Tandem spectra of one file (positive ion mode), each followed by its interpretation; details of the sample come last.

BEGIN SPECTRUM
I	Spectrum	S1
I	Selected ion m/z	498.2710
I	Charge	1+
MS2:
	(213.1234 100) = C10H17N2O3+
	(70.0652 23) = C4H8N+
	(116.0707 10) = C5H10NO2+
	(127.0866 8) = C6H11N2O+
	(214.1268 6)
	(72.0808 5) = C4H10N+
	(286.1553 4) = C16H20N3O2+
	(156.0769 4)
	(258.1603 3)
	(187.0867 3)
	(110.0712 2)
	(452.2770 2)
END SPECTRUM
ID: Ion C26H36N5O5+, likely [M+H]+ of C26H35N5O5; structure open. Likely class: Polypeptides. (p = 0.98). Retention time: 2.8 min. CE 30.
Ranked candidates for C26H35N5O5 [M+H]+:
CC(C)C(N)C(=O)NC(Cc1c[nH]c2ccccc12)C(=O)N1CCCC1C(=O)N1CCCC1C(=O)O (in silico), p=22%
something else, p=78%

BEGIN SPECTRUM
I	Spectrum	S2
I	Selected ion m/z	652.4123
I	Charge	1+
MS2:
	(89.0597 100) = C4H9O2+
	(133.0860 69) = C6H13O3+
	(177.1121 22) = C8H17O4+
	(87.0440 15) = C4H7O2+
	(635.3862 14) = C28H59O15+ (loss of NH3)
	(652.4187 6) = C28H62NO15+ precursor
	(221.1386 5) = C10H21O5+
	(131.0704 5) = C6H11O3+
	(636.3888 3)
	(134.0893 3)
	(301.0723 3)
	(175.0976 2)
	(90.0632 2)
END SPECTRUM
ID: C28H58O15, [M+NH4]+: HO-PEG14-OH or an isomer (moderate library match). OCCOCCOCCOCCOCCOCCOCCOCCOCCOCCOCCOCCOCCOCCO. Retention time: 2.8 min. CE 30.

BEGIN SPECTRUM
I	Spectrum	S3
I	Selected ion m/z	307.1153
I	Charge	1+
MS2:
	(307.1152 100) = C14H20NaO6+ precursor
	(232.0706 44) = C11H13NaO4+•
	(169.1223 11) = C10H17O2+
	(85.0648 6) = C5H9O+
	(151.1118 5) = C10H15O+
	(71.0492 5) = C4H7O+
	(133.1012 5) = C10H13+
	(291.1266 4)
	(276.0967 3)
	(233.0751 3)
	(152.0568 2)
	(109.1012 2) = C8H13+
	(125.0962 1)
	(91.0541 1)
	(107.0858 1)
	(81.0698 1)
	(86.0964 1)
	(122.0272 1)
END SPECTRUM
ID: Ion C14H20NaO6+, likely [M+Na]+ of C14H20O6; structure open. (p = 0.95). Retention time: 2.8 min. CE 30.
Ranked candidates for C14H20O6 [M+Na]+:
COc1cc(C=CCO)cc(OC)c1OC(CO)CO, p=47%
something else, p=53%

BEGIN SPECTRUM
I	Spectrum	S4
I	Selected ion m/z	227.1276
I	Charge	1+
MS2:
	(85.0648 100) = C5H9O+
	(227.1273 87) = C12H19O4+ precursor
	(209.1174 78) = C12H17O3+ (loss of H2O)
	(191.1068 69) = C12H15O2+ (loss of 2 H2O)
	(149.0962 55) = C10H13O+ (loss of C2H6O3)
	(131.0856 39) = C10H11+ (loss of C2H8O4)
	(167.1067 38) = C10H15O2+ (loss of C2H4O2)
	(163.1117 25) = C11H15O+ (loss of CH2O2 + H2O)
	(145.1013 22) = C11H13+ (loss of CH6O4)
	(105.0335 15)
	(71.0492 15) = C4H7O+
	(121.1011 14)
	(107.0855 12)
	(119.0855 11) = C9H11+
	(165.0908 10) = C10H13O2+ (loss of C2H6O2)
	(155.0706 10)
	(111.0439 10) = C6H7O2+
	(67.0543 10) = C5H7+
END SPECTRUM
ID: Level 3: C12H18O4 | [M+H]+ | 12-hydroxyjasmonic acid or isomer | C(=O)(O)CC1CCC(=O)C1CC=CCCO. Compound class: Lipids and lipid-like molecules > Fatty Acyls. Retention time: 2.8 min. CE 30.

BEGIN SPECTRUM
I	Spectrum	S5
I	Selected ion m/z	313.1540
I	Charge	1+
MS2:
	(120.0808 100) = C8H10N+
	(128.0706 27) = C6H10NO2+
	(166.0863 9) = C9H12NO2+
	(229.0976 4)
	(121.0843 4)
	(156.0807 2)
	(241.1337 2)
END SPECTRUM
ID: Phe-Phe, NC(Cc1ccccc1)C(=O)NC(Cc1ccccc1)C(=O)O or a close isomer (C18H20N2O3, [M+H]+). Likely class: Carboxylic acids and derivatives. (p = 0.92). Retention time: 2.8 min. CE 30.
Ranked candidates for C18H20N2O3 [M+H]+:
Phe-Phe, NC(Cc1ccccc1)C(=O)NC(Cc1ccccc1)C(=O)O, p=92%
something else, p=8%

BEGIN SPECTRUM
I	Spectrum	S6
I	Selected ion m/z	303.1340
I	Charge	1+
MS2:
	(162.0550 100) = C9H8NO2+
	(303.1335 27) = C16H19N2O4+ precursor
	(142.0863 25) = C7H12NO2+
	(261.1233 12) = C14H17N2O3+ (loss of C2H2O)
	(140.0706 11) = C7H10NO2+
	(141.0786 10)
	(163.0587 6)
	(285.1219 5)
	(258.1124 5) = C15H16NO3+ (loss of CH3NO)
	(256.1907 5)
	(221.0266 5)
	(286.1054 4)
	(86.0964 4) = C5H12N+
	(239.0701 4)
	(281.0470 4)
	(143.1177 4)
	(279.1331 3)
	(243.1113 3)
END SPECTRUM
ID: Ion C16H19N2O4+, likely [M+H]+ of C16H18N2O4; structure open. (p = 0.83). Retention time: 2.8 min. CE 30.

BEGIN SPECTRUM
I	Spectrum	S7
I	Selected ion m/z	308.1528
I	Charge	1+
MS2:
	(169.1223 100) = C10H17O2+
	(151.1118 58) = C10H15O+
	(133.1012 54) = C10H13+
	(85.0648 54) = C5H9O+
	(232.0706 51)
	(71.0492 51) = C4H7O+
	(291.1262 32) = C13H23O5S+ (loss of NH3)
	(308.1529 21) = C13H26NO5S+ precursor
	(233.0741 19)
	(109.1012 17) = C8H13+
	(152.0567 16)
	(107.0854 10) = C8H11+
	(187.1329 10) = C10H19O3+
	(67.0542 9) = C5H7+
	(122.0269 8) = C3H8NO2S+
	(91.0542 8) = C7H7+
	(81.0699 7) = C6H9+
	(139.1118 6) = C9H15O+
END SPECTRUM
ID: Composition C13H26NO5S+; not identified further. Likely class: Carboxylic acids and derivatives. (p = 0.98). Retention time: 2.8 min. CE 30.

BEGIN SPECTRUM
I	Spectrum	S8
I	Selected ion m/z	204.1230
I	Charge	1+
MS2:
	(158.1176 100) = C8H16NO2+ (loss of CH2O2)
	(86.0964 64) = C5H12N+
	(177.0224 12)
	(132.1020 5) = C6H14NO2+ (loss of C3H4O2)
	(121.0648 4)
	(159.1208 4)
	(163.0186 3)
	(188.0711 3)
	(102.0549 3)
	(56.9648 3)
	(69.0699 3)
	(159.0118 2)
	(90.0550 2)
END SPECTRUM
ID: Composition C9H18NO4+; not identified further. Likely class: Carboxylic acids and derivatives. (p = 1.00). Retention time: 2.8 min. CE 30.

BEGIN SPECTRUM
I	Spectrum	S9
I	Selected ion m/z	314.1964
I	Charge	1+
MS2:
	(128.0706 100) = C6H10NO2+
	(120.0807 33) = C8H10N+
	(314.1968 11) = C16H28NO5+ precursor
	(229.0974 8)
	(100.0756 7) = C5H10NO+
	(121.0843 6)
	(156.0807 5) = C11H10N+
	(241.1336 4)
	(297.0859 3)
	(129.0742 3)
	(166.0860 2)
END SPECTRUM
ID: Level 4: C16H27NO5 | [M+H]+. Retention time: 2.8 min. CE 30.

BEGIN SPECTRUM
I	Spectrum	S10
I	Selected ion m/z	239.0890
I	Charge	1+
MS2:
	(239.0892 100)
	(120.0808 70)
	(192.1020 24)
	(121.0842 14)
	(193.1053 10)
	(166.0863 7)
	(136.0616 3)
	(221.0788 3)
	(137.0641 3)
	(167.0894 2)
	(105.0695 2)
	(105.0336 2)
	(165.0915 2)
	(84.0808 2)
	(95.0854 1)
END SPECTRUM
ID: No annotation. Retention time: 2.8 min. CE 30.

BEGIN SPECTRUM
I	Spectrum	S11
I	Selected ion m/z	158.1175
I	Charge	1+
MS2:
	(86.0964 100) = C5H12N+ (loss of C3H4O2)
	(158.1175 44) = C8H16NO2+ precursor
	(69.0699 11) = C5H9+ (loss of C3H7NO2)
	(98.9753 5)
	(90.0550 4) = C3H8NO2+ (loss of C5H8)
	(102.0550 4)
	(116.9719 3)
	(87.0996 3)
	(45.0336 2)
END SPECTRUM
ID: Composition C8H16NO2+; not identified further. May be an in-source fragment. (p = 0.99). Retention time: 2.8 min. CE 30.

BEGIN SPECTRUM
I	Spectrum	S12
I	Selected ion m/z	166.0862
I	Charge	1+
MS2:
	(120.0807 100) = C8H10N+ (loss of CH2O2)
	(166.0860 13) = C9H12NO2+ precursor
	(131.0492 4) = C9H7O+ (loss of H2O + NH3)
	(121.0843 3)
	(107.0491 2) = C7H7O+ (loss of C2H5NO)
	(149.0598 2) = C9H9O2+ (loss of NH3)
END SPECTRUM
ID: Phenylalanine, C9H11NO2, [M+H]+, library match (level 2). SMILES NC(Cc1ccccc1)C(=O)O. Class: Carboxylic acids and derivatives. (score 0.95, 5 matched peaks). Retention time: 2.8 min. CE 30.

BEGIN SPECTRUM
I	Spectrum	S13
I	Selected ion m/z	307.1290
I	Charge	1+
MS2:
	(307.1283 100) = C15H19N2O5+ precursor
	(265.1183 10) = C13H17N2O4+ (loss of C2H2O)
	(289.1177 10) = C15H17N2O4+ (loss of H2O)
	(247.1077 8) = C13H15N2O3+ (loss of C2H4O2)
	(169.1223 5)
	(232.0706 4)
	(178.0861 3) = C10H12NO2+
	(151.1119 2) = C10H15O+
	(133.1014 2) = C10H13+
	(85.0647 2) = C5H9O+
	(71.0492 2) = C4H7O+
	(152.0567 2)
	(291.1276 2)
	(230.0815 1) = C13H12NO3+ (loss of C2H7NO2)
	(109.1012 1) = C8H13+
	(206.0812 1) = C11H12NO3+
	(272.0918 1) = C15H14NO4+ (loss of H2O + NH3)
	(219.1129 1) = C12H15N2O2+ (loss of C3H4O3)
END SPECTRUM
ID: Ion C15H19N2O5+, likely [M+H]+ of C15H18N2O5; structure open. (p = 0.84). Retention time: 2.8 min. CE 30.

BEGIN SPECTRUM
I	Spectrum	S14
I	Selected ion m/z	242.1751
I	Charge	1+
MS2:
	(128.0706 100) = C6H10NO2+
	(100.0757 8) = C5H10NO+
	(242.1757 6) = C13H24NO3+ precursor
	(129.0741 3)
END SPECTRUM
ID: Composition C13H24NO3+; not identified further. (p = 0.94). Retention time: 2.8 min. CE 30.

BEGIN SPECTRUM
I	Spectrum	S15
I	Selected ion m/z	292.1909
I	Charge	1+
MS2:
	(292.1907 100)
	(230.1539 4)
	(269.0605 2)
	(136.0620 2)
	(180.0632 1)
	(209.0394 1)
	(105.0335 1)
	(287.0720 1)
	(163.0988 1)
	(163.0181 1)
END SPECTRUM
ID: No annotation. Retention time: 2.8 min. CE 30.

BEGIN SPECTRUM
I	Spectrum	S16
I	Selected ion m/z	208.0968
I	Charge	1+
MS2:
	(120.0808 100) = C8H10N+ (loss of C3H4O3)
	(167.0704 88) = C9H11O3+ (loss of C2H3N)
	(166.0864 40) = C9H12NO2+ (loss of C2H2O)
	(149.0599 23) = C9H9O2+ (loss of C2H5NO)
	(162.0912 22) = C10H12NO+ (loss of CH2O2)
	(177.0549 19) = C10H9O3+ (loss of CH5N)
	(175.0391 17)
	(149.0961 17) = C10H13O+ (loss of CHNO2)
	(147.1169 12)
	(119.0492 12) = C8H7O+ (loss of C3H7NO2)
	(147.0442 12) = C9H7O2+ (loss of C2H7NO)
	(121.0651 11) = C8H9O+ (loss of C3H5NO2)
	(125.0962 11) = C8H13O+ (loss of C3HNO2)
	(189.1274 10)
	(107.0855 10) = C8H11+
	(123.0805 10) = C8H11O+ (loss of C3H3NO2)
	(91.0543 9) = C7H7+
	(153.0910 9) = C9H13O2+ (loss of C2HNO)
END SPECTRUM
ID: Composition C11H14NO3+; not identified further. (p = 1.00). Retention time: 2.9 min. CE 30.

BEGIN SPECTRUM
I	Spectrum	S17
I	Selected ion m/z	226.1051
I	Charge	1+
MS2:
	(167.0703 100) = C9H11O3+ (loss of H6NNaO)
	(226.1055 19) = C9H17NNaO4+ precursor
	(113.0210 7) = C3H6NaO3+
	(209.0813 7)
	(177.0545 6)
	(168.0738 6)
	(149.0597 3)
	(107.0489 3)
	(85.0646 2)
	(194.1155 2)
	(181.0860 2)
END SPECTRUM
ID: Ion C9H17NNaO4+, likely [M+Na]+ of C9H17NO4; structure open. Likely class: Carboxylic acids and derivatives. This ion alone may not settle the call. (p = 0.92). Retention time: 2.9 min. CE 30.

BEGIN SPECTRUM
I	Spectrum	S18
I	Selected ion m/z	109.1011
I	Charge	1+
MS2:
	(109.1012 100) = C8H13+ precursor
	(67.0543 50) = C5H7+ (loss of C3H6)
	(81.0699 9) = C6H9+ (loss of C2H4)
	(87.0040 5)
	(77.9988 5)
	(81.0335 4)
	(55.0544 2) = C4H7+ (loss of C4H6)
	(107.0855 1)
	(43.0543 1)
	(68.0576 1)
END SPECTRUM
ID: Composition C8H13+; not identified further. (p = 1.00). Retention time: 2.9 min. CE 30.

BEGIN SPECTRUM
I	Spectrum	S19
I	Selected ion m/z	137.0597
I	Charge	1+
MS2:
	(137.0596 100) = C8H9O2+ precursor
	(43.0179 41) = C2H3O+ (loss of C6H6O)
	(105.0278 2)
	(95.0855 1)
	(61.0284 1)
	(121.0647 1)
	(81.0699 1)
END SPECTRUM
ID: Composition C8H9O2+; not identified further. (p = 0.96). Retention time: 2.9 min. CE 30.

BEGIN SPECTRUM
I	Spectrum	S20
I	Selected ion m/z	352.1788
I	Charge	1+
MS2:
	(334.1687 100) = C15H28NO5S+ (loss of H2O)
	(213.1487 86) = C12H21O3+
	(195.1380 51) = C12H19O2+
	(352.1762 33) = C15H30NO6S+ precursor
	(122.0271 22) = C3H8NO2S+
	(120.0114 22) = C3H6NO2S+
	(81.0699 22) = C6H9+
	(316.1578 22) = C15H26NO4S+ (loss of 2 H2O)
	(177.1274 21) = C12H17O+
	(149.1325 18) = C11H17+
	(97.0648 17) = C6H9O+
	(120.0807 15) = C8H10N+
	(159.1170 15) = C12H15+
	(137.0460 14)
	(288.1631 14) = C14H26NO3S+ (loss of CH2O2 + H2O)
	(135.1169 13) = C10H15+
	(95.0855 12) = C7H11+
	(335.1714 11)
END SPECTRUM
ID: Ion C15H30NO6S+, likely [M+H]+ of C15H29NO6S; structure open. Likely class: Carboxylic acids and derivatives. (p = 0.94). Retention time: 2.9 min. CE 30.

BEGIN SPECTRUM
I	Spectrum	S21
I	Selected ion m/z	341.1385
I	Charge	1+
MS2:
	(137.0597 100) = C8H9O2+
	(175.0754 67) = C11H11O2+
	(161.0598 48) = C10H9O2+
	(341.1407 38) = C20H21O5+ precursor
	(309.1126 38) = C19H17O4+ (loss of CH4O)
	(187.0755 36) = C12H11O2+
	(323.1284 31) = C20H19O4+ (loss of H2O)
	(158.1177 30)
	(291.1017 28) = C19H15O3+ (loss of CH6O2)
	(311.1278 27) = C19H19O4+ (loss of CH2O)
	(279.1018 20) = C18H15O3+ (loss of C2H6O2)
	(217.0862 18) = C13H13O3+
	(151.0754 13) = C9H11O2+
	(263.1061 12) = C18H15O2+ (loss of C2H6O3)
	(251.1069 12) = C17H15O2+ (loss of C3H6O3)
	(116.0708 12)
	(189.0911 11) = C12H13O2+
	(299.0216 10)
END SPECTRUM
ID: Composition C20H21O5+; not identified further. (p = 1.00). Retention time: 2.9 min. CE 30.

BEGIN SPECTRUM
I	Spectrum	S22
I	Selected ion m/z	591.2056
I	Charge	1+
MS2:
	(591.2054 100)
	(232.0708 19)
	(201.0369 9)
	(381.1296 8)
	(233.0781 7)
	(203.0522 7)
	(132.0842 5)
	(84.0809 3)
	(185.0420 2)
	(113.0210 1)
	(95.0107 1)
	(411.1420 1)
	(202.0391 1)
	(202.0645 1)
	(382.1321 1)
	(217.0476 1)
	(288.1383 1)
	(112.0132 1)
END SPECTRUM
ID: No confident match or formula. Retention time: 2.9 min. CE 30.

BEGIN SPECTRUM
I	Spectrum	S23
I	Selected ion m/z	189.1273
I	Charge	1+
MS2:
	(189.1274 100) = C13H17O+ precursor
	(171.1169 39) = C13H15+ (loss of H2O)
	(156.0935 12) = C12H12+•
	(84.0808 8)
	(159.1169 8) = C12H15+ (loss of CH2O)
	(130.0865 8)
	(43.0179 7) = C2H3O+
	(145.1013 7) = C11H13+ (loss of C2H4O)
	(146.0602 6)
	(147.1169 5) = C11H15+ (loss of C2H2O)
	(60.0808 5)
	(174.1039 4) = C12H14O+•
	(170.0605 4)
	(119.0855 4) = C9H11+ (loss of C4H6O)
	(147.0805 3) = C10H11O+ (loss of C3H6)
	(69.0336 2) = C4H5O+
	(105.0700 2) = C8H9+ (loss of C5H8O)
	(161.1325 2) = C12H17+ (loss of CO)
END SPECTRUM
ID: The ion is best explained as C13H17O+. Retention time: 2.9 min. CE 30.

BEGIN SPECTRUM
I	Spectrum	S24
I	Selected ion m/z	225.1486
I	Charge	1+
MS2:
	(123.1169 100) = C9H15+
	(85.0284 97) = C4H5O2+
	(207.1381 43) = C13H19O2+ (loss of H2O)
	(225.1491 32) = C13H21O3+ precursor
	(179.0706 32)
	(149.0963 16) = C10H13O+ (loss of C3H8O2)
	(107.0856 16) = C8H11+
	(121.1013 14) = C9H13+
	(189.1277 13) = C13H17O+ (loss of 2 H2O)
	(109.1011 12) = C8H13+
	(167.0701 12) = C9H11O3+ (loss of C4H10)
	(113.0207 11)
	(137.0959 11) = C9H13O+ (loss of C4H8O2)
	(151.0755 9) = C9H11O2+ (loss of C4H10O)
	(81.0699 8) = C6H9+
	(161.1329 7) = C12H17+ (loss of CH2O2 + H2O)
	(151.1111 7) = C10H15O+ (loss of C3H6O2)
	(137.0575 7)
END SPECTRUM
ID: Composition C13H21O3+; not identified further. (p = 1.00). Retention time: 2.9 min. CE 30.

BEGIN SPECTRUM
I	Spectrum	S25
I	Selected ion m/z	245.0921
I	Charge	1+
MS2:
	(159.0925 100) = C10H11N2+ (loss of C3H2O3)
	(227.0817 73) = C13H11N2O2+ (loss of H2O)
	(245.0923 60) = C13H13N2O3+ precursor
	(185.0710 49) = C11H9N2O+ (loss of C2H4O2)
	(201.1025 24) = C12H13N2O+ (loss of CO2)
	(184.0760 23) = C12H10NO+ (loss of CH3NO2)
	(132.0809 15) = C9H10N+
	(86.0965 13)
	(200.0710 10) = C12H10NO2+ (loss of CH3NO)
	(126.1279 7)
	(160.0951 7)
	(196.1333 6)
	(160.0759 6) = C10H10NO+ (loss of C3H3NO2)
	(170.0602 5) = C11H8NO+ (loss of C2H5NO2)
	(228.0843 5)
	(158.0840 4)
	(199.0870 4) = C12H11N2O+ (loss of CH2O2)
	(186.0741 3)
END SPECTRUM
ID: Composition C13H13N2O3+; not identified further. May be an in-source fragment. (p = 1.00). Retention time: 2.9 min. CE 30.

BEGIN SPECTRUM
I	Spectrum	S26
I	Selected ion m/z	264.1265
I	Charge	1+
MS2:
	(83.0855 100) = C6H11+
	(143.1067 33) = C8H15O2+
	(55.0543 25) = C4H7+
	(264.1265 7) = C11H22NO4S+ precursor
	(88.0392 4) = C3H6NO2+
	(187.0787 4)
	(121.0648 3)
	(152.0566 3)
	(84.0889 3)
	(115.0575 3)
	(204.1053 3)
	(247.1001 2)
	(136.0618 2)
END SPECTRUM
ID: Composition C11H22NO4S+; not identified further. Likely class: Carboxylic acids and derivatives. (p = 1.00). Retention time: 2.9 min. CE 30.

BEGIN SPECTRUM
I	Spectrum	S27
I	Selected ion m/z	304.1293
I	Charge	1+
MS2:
	(286.1188 100) = C15H16N3O3+ (loss of H2O)
	(256.1083 64) = C14H14N3O2+ (loss of CH4O2)
	(304.1293 50) = C15H18N3O4+ precursor
	(268.1082 23) = C15H14N3O2+ (loss of 2 H2O)
	(287.1220 9)
	(240.1132 8) = C14H14N3O+ (loss of CH2O2 + H2O)
	(176.1434 6) = C12H18N+
	(227.1054 5)
	(158.0601 5) = C10H8NO+
	(257.1108 5)
	(137.0598 3)
	(218.9768 2)
	(271.0960 2)
END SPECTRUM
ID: Tentative composition C15H18N3O4+. (p = 0.84). Retention time: 2.9 min. CE 30.

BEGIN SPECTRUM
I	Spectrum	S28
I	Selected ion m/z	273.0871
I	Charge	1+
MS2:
	(245.0921 100) = C13H13N2O3+ (loss of CO)
	(227.0817 71) = C13H11N2O2+ (loss of CH2O2)
	(159.0918 55) = C10H11N2+
	(185.0709 29) = C11H9N2O+ (loss of C3H4O3)
	(187.0867 28) = C11H11N2O+ (loss of C3H2O3)
	(273.0844 22) = C14H13N2O4+ precursor
	(170.0601 21) = C11H8NO+
	(255.0715 19)
	(184.0757 18) = C12H10NO+ (loss of C2H3NO3)
	(201.1023 17) = C12H13N2O+ (loss of C2O3)
	(152.0568 15)
	(200.0707 15) = C12H10NO2+ (loss of C2H3NO2)
	(130.0653 14) = C9H8N+
	(241.0862 11)
	(231.0763 11) = C12H11N2O3+ (loss of C2H2O)
	(213.0906 9)
	(169.0763 9) = C11H9N2+
	(136.0619 8)
END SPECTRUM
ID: Composition C14H13N2O4+; not identified further. Likely class: Carboxylic acids and derivatives. (p = 0.96). Retention time: 2.9 min. CE 30.

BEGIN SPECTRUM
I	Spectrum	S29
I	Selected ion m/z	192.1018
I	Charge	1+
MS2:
	(120.0807 100) = C8H10N+ (loss of C3H4O2)
	(192.1020 5) = C11H14NO2+ precursor
	(121.0844 4)
END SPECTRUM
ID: Composition C11H14NO2+; not identified further. May be an in-source fragment. (p = 0.95). Retention time: 3.0 min. CE 30.

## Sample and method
Organism or sample type: Medicago sativa (alfalfa silage)
Instrument: Thermo Orbitrap Exploris 120
Sample: treatment: Lactiplantibacillus plantarum BX62 inoculation; material: alfalfa silage; method: positive mode; sample source: BX62 Silage; factor: BX62 inoculation
Study: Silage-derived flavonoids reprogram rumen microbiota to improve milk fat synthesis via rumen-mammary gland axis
